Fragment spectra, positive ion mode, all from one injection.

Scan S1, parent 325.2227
strong (>30%): 59.049 [C3H7O+] 89.060 [C4H9O2+]
medium (5-30%): 103.076 [C5H11O2+] 133.087 87.045 [C4H7O2+]
weak (<5%): 101.060 [C5H9O2+] 147.103 86.097
Result: Likely formula C15H32O7 ([M+H]+, ion C15H33O7+). Class: Organooxygen compounds. Estimated probability 0.98. Elutes at 4.3 min.
Candidates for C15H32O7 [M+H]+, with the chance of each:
- OCCCOCCCOCCCOCCOCCOCCO (in silico) 0.06
- CCOCCOCCOCCOCCOCCOCCOC 0.05
- COCCOCCCOCCOCCOCCOCCOC (in silico) 0.03
- other 0.86

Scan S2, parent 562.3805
strong (>30%): 89.059 [C4H9O2+] 133.086
medium (5-30%): 87.044 [C4H7O2+] 177.112 [C8H17O4+] 147.101 [C7H15O3+] 103.075 [C5H11O2+]
weak (<5%): 101.060 [C5H9O2+] 131.070 [C6H11O3+] 221.139 191.128 175.097
Result: Likely formula C25H52O12 ([M+NH4]+, ion C25H56NO12+). Class: Organooxygen compounds. Estimated probability 0.98. Elutes at 5.1 min.
Candidates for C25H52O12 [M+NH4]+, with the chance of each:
- CC(C)OCCOCCOCCOCCOCCOCCOCCOCCOCCOCCOCCO 0.06
- CCOCCOCCOCCOCCOCCOCCOCCOCCOCCOCCOCCOC 0.05
- CC(COCCOCCOCCOCCOCCO)OCC(C)OCC(C)OCCOCCOCCO (in silico) 0.04
- other 0.85

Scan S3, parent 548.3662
strong (>30%): 89.060 [C4H9O2+] 133.086
medium (5-30%): 87.044 [C4H7O2+] 177.112 [C8H17O4+]
weak (<5%): 131.070 [C6H11O3+] 147.102 [C7H15O3+] 101.060 221.139 531.340 175.097 103.075
Result: Likely formula C24H50O12 ([M+NH4]+, ion C24H54NO12+). Class: Organooxygen compounds. Estimated probability 0.94. Elutes at 4.8 min.
Candidates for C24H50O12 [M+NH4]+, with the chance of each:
- CCOCCOCCOCCOCCOCCOCCOCCOCCOCCOCCOCCO (in silico) 0.13
- other 0.87

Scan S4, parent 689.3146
strong (>30%): 340.151 [C15H22N3O6+] 411.188 [C18H27N4O7+] 136.076 [C8H10NO+] 197.129 [C10H17N2O2+] 383.194 [C17H27N4O6+] 225.124 [C11H17N2O3+]
medium (5-30%): 116.071 [C5H10NO2+] 279.135 88.039 [C3H6NO2+] 574.251 [C27H36N5O9+] 546.256 [C26H36N5O8+]
weak (<5%): 365.183 [C17H25N4O5+] 159.077 [C6H11N2O3+] 86.097 [C5H12N+]
Result: Likely formula C32H44N6O11 ([M+H]+, ion C32H45N6O11+). Class: Polypeptides. Estimated probability 0.98. Elutes at 4.4 min.

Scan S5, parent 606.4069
strong (>30%): 89.059 [C4H9O2+] 133.086
medium (5-30%): 87.044 [C4H7O2+] 177.112 [C8H17O4+] 147.102 [C7H15O3+] 103.075 [C5H11O2+]
weak (<5%): 101.059 [C5H9O2+] 131.070 175.097 221.139 191.128 283.177
Result: Likely formula C27H56O13 ([M+NH4]+, ion C27H60NO13+). Class: Organooxygen compounds. Estimated probability 0.99. Elutes at 5.2 min.

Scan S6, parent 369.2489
strong (>30%): 89.060 [C4H9O2+] 133.086
medium (5-30%): 103.075 [C5H11O2+] 87.044 [C4H7O2+] 147.102 [C7H15O3+]
weak (<5%): 101.060 [C5H9O2+]
Result: Likely formula C17H36O8 ([M+H]+, ion C17H37O8+). Estimated probability 0.95. Elutes at 4.5 min.

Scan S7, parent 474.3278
strong (>30%): 89.060 [C4H9O2+] 133.086
medium (5-30%): 103.075 87.044 [C4H7O2+] 147.102 191.128 101.060 177.113 [C8H17O4+]
weak (<5%): 131.071 [C6H11O3+]
Result: Level 3: related to the [M+NH4]+ ion of undecaethylene glycol, OCCOCCOCCOCCOCCOCCOCCOCCOCCOCCOCCO, with -CH2O2 (-46.0055 Da). Likely C21H44O10, observed as [M+NH4]+. The scaffold is a hypothesis. Elutes at 4.9 min.

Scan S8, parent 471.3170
strong (>30%): 89.060 [C4H9O2+] 133.086
medium (5-30%): 147.102 [C7H15O3+] 103.075 [C5H11O2+] 101.060 [C5H9O2+] 87.044 [C4H7O2+]
weak (<5%): 191.128 72.081 73.028 70.065 84.081 177.113
Result: Composition C22H47O10+; not identified further. Class: Organooxygen compounds. Estimated probability 0.95. Elutes at 5.3 min.

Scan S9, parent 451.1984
strong (>30%): 281.129 [C17H17N2O2+] 150.055 [C8H8NO2+] 285.124 [C16H17N2O3+] 302.151 [C16H20N3O3+] 159.092 [C10H11N2+] 152.071 [C8H10NO2+] 130.065 [C9H8N+]
medium (5-30%): 170.061 [C11H8NO+] 70.065 [C4H8N+] 116.071 [C5H10NO2+] 144.081 [C10H10N+] 120.081 [C8H10N+] 114.055 [C5H8NO2+] 169.076 [C11H9N2+]
Result: Likely formula C24H26N4O5 ([M+H]+, ion C24H27N4O5+). Estimated probability 0.97. Elutes at 4.5 min.

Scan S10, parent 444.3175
strong (>30%): 89.060 [C4H9O2+]
medium (5-30%): 103.075 [C5H11O2+] 147.102 [C7H15O3+] 133.086 101.060 [C5H9O2+] 87.044 [C4H7O2+] 191.128 [C9H19O4+]
weak (<5%): 205.144 [C10H21O4+] 161.117 177.112 73.028
Result: Likely formula C20H42O9 ([M+NH4]+, ion C20H46NO9+). Estimated probability 0.93. Elutes at 5.3 min.

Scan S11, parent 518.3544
strong (>30%): 89.060 [C4H9O2+] 133.086
medium (5-30%): 87.044 [C4H7O2+] 177.112 [C8H17O4+] 103.075 [C5H11O2+] 147.102 [C7H15O3+]
weak (<5%): 101.060 [C5H9O2+] 131.070 [C6H11O3+] 191.128 175.097 235.155 221.139
Result: Likely formula C23H48O11 ([M+NH4]+, ion C23H52NO11+). Class: Organooxygen compounds. Estimated probability 0.97. Elutes at 5.0 min.

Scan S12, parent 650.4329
strong (>30%): 89.059 [C4H9O2+] 133.086
medium (5-30%): 87.044 [C4H7O2+] 177.112 [C8H17O4+] 147.102 [C7H15O3+] 103.075 [C5H11O2+] 101.060 [C5H9O2+]
weak (<5%): 131.070 [C6H11O3+] 175.097 221.139 129.091 191.128
Result: Likely formula C29H60O14 ([M+NH4]+, ion C29H64NO14+). Class: Organooxygen compounds. Estimated probability 0.92. Elutes at 5.3 min.

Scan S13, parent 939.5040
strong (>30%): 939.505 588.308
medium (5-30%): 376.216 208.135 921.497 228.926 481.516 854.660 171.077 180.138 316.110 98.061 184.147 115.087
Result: No annotation. Elutes at 5.2 min.

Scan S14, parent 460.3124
strong (>30%): 89.060 [C4H9O2+] 133.086
medium (5-30%): 87.044 [C4H7O2+] 177.112 [C8H17O4+] 147.102 [C7H15O3+]
weak (<5%): 103.075 [C5H11O2+] 131.070 101.060 443.287 175.097 221.139
Result: Likely formula C20H42O10 ([M+NH4]+, ion C20H46NO10+). Class: Organooxygen compounds. Estimated probability 0.99. Elutes at 4.4 min.
Candidates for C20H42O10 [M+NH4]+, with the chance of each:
- CC(O)COC(C)COCCOCCOCCOCCOCCOCCOCCO (in silico) 0.09
- CC(CO)OCC(C)OCCOCCOCCOCCOCCOCCOCCO (in silico) 0.06
- other 0.85

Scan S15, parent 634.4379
strong (>30%): 89.060 [C4H9O2+] 133.087
medium (5-30%): 87.045 [C4H7O2+] 177.114 [C11H15NO+•] 120.082 147.103
weak (<5%): 101.060 [C5H9O2+] 103.076 [C5H11O2+] 634.444 [C29H64NO13+ (precursor)] 191.129 90.064 175.098 221.140 131.072
Result: Likely formula C29H60O13 ([M+NH4]+, ion C29H64NO13+). Class: Organooxygen compounds. Estimated probability 0.94. Elutes at 5.4 min.

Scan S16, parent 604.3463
strong (>30%): 166.061 [C7H8N3O2+] 183.150 [C10H19N2O+] 279.147 [C15H21NO4+•] 211.145 [C11H19N2O2+] 326.210 [C17H24N7+] 86.096 [C5H12N+]
medium (5-30%): 116.071 [C5H10NO2+] 110.071 [C5H8N3+] 120.081 [C8H10N+] 261.136 [C15H19NO3+•] 489.286 376.201 98.060 [C5H8NO+] 251.151 [C12H19N4O2+]
Result: Likely formula C29H45N7O7 ([M+H]+, ion C29H46N7O7+). Class: Polypeptides. Estimated probability 0.95. Elutes at 4.8 min.

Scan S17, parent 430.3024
strong (>30%): 89.059 [C4H9O2+] 133.086
medium (5-30%): 103.075 [C5H11O2+] 147.102 [C7H15O3+] 87.044 [C4H7O2+] 101.059 [C5H9O2+] 191.128 [C9H19O4+]
weak (<5%): 177.112
Result: Likely formula C19H40O9 ([M+NH4]+, ion C19H44NO9+). Estimated probability 0.98. Elutes at 4.7 min.

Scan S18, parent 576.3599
strong (>30%): 103.039 [C4H7O3+] 89.060 [C4H9O2+]
medium (5-30%): 87.044 [C4H7O2+] 133.086 117.055 [C5H9O3+] 147.065 [C6H11O4+]
weak (<5%): 177.113 103.075 131.070 101.060 147.102 119.070 161.081
Result: Likely formula C25H50O13 ([M+NH4]+, ion C25H54NO13+). Estimated probability 0.99. Elutes at 5.3 min.

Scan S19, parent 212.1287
strong (>30%): 168.102 [C9H14NO2+ (C2H4O lost)] 86.060 [C4H8NO+] 53.039 [C4H5+] 81.034 [C5H5O+] 112.076 [C6H10NO+] 138.092 [C8H12NO+ (C3H6O2 lost)] 58.065 [C3H8N+]
medium (5-30%): 150.092 [C9H12NO+ (C2H6O2 lost)] 99.044 [C5H7O2+] 57.034 [C3H5O+] 140.107 [C8H14NO+ (C3H4O2 lost)] 110.060 [C6H8NO+] 94.065 [C6H8N+] 98.060 [C5H8NO+]
Result: Composition C11H18NO3+; not identified further. Estimated probability 1.00. Elutes at 4.9 min.

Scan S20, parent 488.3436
strong (>30%): 89.059 [C4H9O2+] 133.086
medium (5-30%): 103.075 [C5H11O2+] 147.101 [C7H15O3+] 87.044 [C4H7O2+] 101.059 [C5H9O2+] 191.128 [C9H19O4+] 177.112 [C8H17O4+]
weak (<5%): 205.144 131.070 235.155 249.171 161.117
Result: Likely formula C22H46O10 ([M+NH4]+, ion C22H50NO10+). Class: Organooxygen compounds. Estimated probability 0.96. Elutes at 5.3 min.
Candidates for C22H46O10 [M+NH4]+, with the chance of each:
- CCCOCCOCCOCCOCCOCCOCCOCCOCCOCCOC 0.28
- COCCOCCOCCOCCOCCOCCOCCOCCOCCOC(C)C 0.11
- other 0.61

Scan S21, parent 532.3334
strong (>30%): 103.039 [C4H7O3+] 89.059 [C4H9O2+] 87.044 [C4H7O2+] 159.092
medium (5-30%): 117.054 [C5H9O3+] 133.086 301.156 318.183 187.108 72.081
weak (<5%): 177.112 [C8H17O4+] 103.075 [C5H11O2+] 101.059 [C5H9O2+] 147.065 [C6H11O4+]
Result: Likely formula C23H46O12 ([M+NH4]+, ion C23H50NO12+). Class: Carboxylic acids and derivatives. Estimated probability 0.95. Elutes at 5.1 min.

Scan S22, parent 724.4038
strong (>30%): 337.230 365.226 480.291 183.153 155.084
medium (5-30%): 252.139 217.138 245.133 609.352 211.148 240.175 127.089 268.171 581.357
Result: Unknown. Elutes at 5.1 min.

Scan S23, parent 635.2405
strong (>30%): 345.112 212.056 [C9H10NO5+] 492.180 [C23H30N3O7S+] 373.107 [C15H21N2O7S+] 217.134 [C13H17N2O+] 276.054 [C10H14NO6S+] 428.182 [C22H26N3O6+]
medium (5-30%): 184.061 [C8H10NO4+] 520.174 [C24H30N3O8S+] 166.050 [C8H8NO3+] 116.071 [C5H10NO2+] 194.045 [C9H8NO4+] 281.114 [C13H17N2O5+] 245.129 [C14H17N2O2+]
Result: Likely formula C29H38N4O10S ([M+H]+, ion C29H39N4O10S+). Estimated probability 0.96. Elutes at 4.7 min.

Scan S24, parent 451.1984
strong (>30%): 150.055 [C8H8NO2+] 281.129 [C17H17N2O2+] 285.124 [C16H17N2O3+] 302.151 [C16H20N3O3+] 159.092 [C10H11N2+] 130.065 [C9H8N+] 152.071 [C8H10NO2+] 120.081 [C8H10N+]
medium (5-30%): 116.071 [C5H10NO2+] 70.065 [C4H8N+] 235.108 [C12H15N2O3+] 170.060 [C11H8NO+] 86.096 [C5H12N+] 114.055 [C5H8NO2+]
Result: Likely formula C24H26N4O5 ([M+H]+, ion C24H27N4O5+). Estimated probability 0.97. Elutes at 4.5 min.

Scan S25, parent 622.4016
strong (>30%): 89.060 [C4H9O2+] 133.086
medium (5-30%): 87.044 [C4H7O2+] 177.113 [C8H17O4+]
weak (<5%): 131.070 [C6H11O3+] 221.139 [C10H21O5+] 283.177 175.097 [C8H15O4+] 327.203
Result: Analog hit: dodecaethylene glycol | OCCOCCOCCOCCOCCOCCOCCOCCOCCOCCOCCOCCO | [M+NH4]+ | delta +58.0419 | +C3H6O. Formula C27H56O14, [M+NH4]+. The formula is firmer than the structure. Elutes at 4.7 min.

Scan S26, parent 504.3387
strong (>30%): 89.060 [C4H9O2+] 133.086
medium (5-30%): 87.044 [C4H7O2+] 177.113 [C8H17O4+]
weak (<5%): 131.070 [C6H11O3+] 147.102 103.075 221.139 175.097 101.060 487.314
Result: Likely formula C22H46O11 ([M+NH4]+, ion C22H50NO11+). Class: Organooxygen compounds. Estimated probability 0.92. Elutes at 4.6 min.
Candidates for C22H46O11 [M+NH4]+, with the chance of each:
- CCOCCOCCOCCOCCOCCOCCOCCOCCOCCOCCO 0.61
- OCCOCCOCCOCCOCCCCOCCOCCOCCOCCOCCO 0.03
- other 0.36

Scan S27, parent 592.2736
strong (>30%): 592.272 [C28H43NNaO11+ (precursor)] 462.210 [C22H33NNaO8+] 532.251 [C26H39NNaO9+ (C2H4O2 lost)]
medium (5-30%): 274.142 [C14H21NNaO3+] 334.162 [C16H25NNaO5+] 434.215 [C21H33NNaO7+] 374.194 [C19H29NNaO5+] 89.059 [C4H9O2+] 304.152 [C15H23NNaO4+] 133.086 103.075 [C5H11O2+] 98.060 [C5H8NO+]
weak (<5%): 414.225 [C22H33NNaO5+] 208.133 [C12H18NO2+]
Result: Likely formula C28H43NO11 ([M+Na]+, ion C28H43NNaO11+). Estimated probability 1.00. Elutes at 5.2 min.

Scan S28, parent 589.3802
strong (>30%): 89.060 [C4H9O2+] 133.086
medium (5-30%): 87.044 [C4H7O2+] 147.102 [C7H15O3+] 177.113 [C8H17O4+] 101.060 [C5H9O2+] 103.075 [C5H11O2+]
weak (<5%): 131.070 191.128 129.091 175.097
Result: Composition C27H57O13+; not identified further. Class: Organooxygen compounds. Estimated probability 0.91. Elutes at 5.3 min.

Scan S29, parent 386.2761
strong (>30%): 89.060 [C4H9O2+] 133.086
medium (5-30%): 103.075 [C5H11O2+] 87.044 [C4H7O2+] 147.102 [C7H15O3+]
weak (<5%): 177.113 [C8H17O4+] 191.128 101.060 72.081
Result: Likely formula C17H36O8 ([M+NH4]+, ion C17H40NO8+). Class: Organooxygen compounds. Estimated probability 0.96. Elutes at 4.5 min.

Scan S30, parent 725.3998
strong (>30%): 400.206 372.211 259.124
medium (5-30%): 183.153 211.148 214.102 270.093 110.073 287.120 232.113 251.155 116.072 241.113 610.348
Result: No confident match or formula. Elutes at 4.6 min.

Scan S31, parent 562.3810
strong (>30%): 89.060 [C4H9O2+] 133.086
medium (5-30%): 87.044 [C4H7O2+] 177.112 [C8H17O4+] 147.102 [C7H15O3+] 103.075 [C5H11O2+] 101.060 [C5H9O2+]
weak (<5%): 131.070 191.128 235.155 221.139
Result: Likely formula C25H52O12 ([M+NH4]+, ion C25H56NO12+). Class: Organooxygen compounds. Estimated probability 0.98. Elutes at 5.2 min.
Candidates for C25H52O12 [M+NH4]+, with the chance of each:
- CC(C)OCCOCCOCCOCCOCCOCCOCCOCCOCCOCCOCCO 0.06
- CCOCCOCCOCCOCCOCCOCCOCCOCCOCCOCCOCCOC 0.05
- CC(COCCOCCOCCOCCOCCO)OCC(C)OCC(C)OCCOCCOCCO (in silico) 0.04
- other 0.85

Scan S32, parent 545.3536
strong (>30%): 89.060 [C4H9O2+] 133.086
medium (5-30%): 87.044 [C4H7O2+] 147.102 [C7H15O3+] 177.113 [C8H17O4+] 101.060 [C5H9O2+]
weak (<5%): 103.075 [C5H11O2+] 267.135 131.070 116.071 191.128
Result: Composition C25H53O12+; not identified further. Class: Organooxygen compounds. Estimated probability 0.96. Elutes at 5.2 min.

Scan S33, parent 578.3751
strong (>30%): 89.060 [C4H9O2+] 133.086
medium (5-30%): 177.113 [C8H17O4+] 87.044 [C4H7O2+]
weak (<5%): 140.069 283.177 131.070 221.139 239.150 327.203 175.097 86.097 128.107
Result: Likely formula C25H52O13 ([M+NH4]+, ion C25H56NO13+). Class: Organooxygen compounds. Estimated probability 0.98. Elutes at 4.5 min.
Candidates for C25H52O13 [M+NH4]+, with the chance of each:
- COCCOCCOCCOCCOCCOCCOCCOCCOCCOCCOCCOCCO 0.30
- CC(O)COCCOCCOCCOCCOCCOCCOCCOCCOCCOCCOCCO 0.13
- OCCCOCCOCCOCCOCCOCCOCCOCCOCCOCCOCCOCCO (in silico) 0.04
- other 0.53

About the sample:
Sample origin: Burkholderia
MS platform: Orbitrap ID-X
Preparation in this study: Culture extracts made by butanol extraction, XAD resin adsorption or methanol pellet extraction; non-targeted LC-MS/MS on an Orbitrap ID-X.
Extract: XAD resin
Method: Orbitrap ID-X LC-MS/MS
Data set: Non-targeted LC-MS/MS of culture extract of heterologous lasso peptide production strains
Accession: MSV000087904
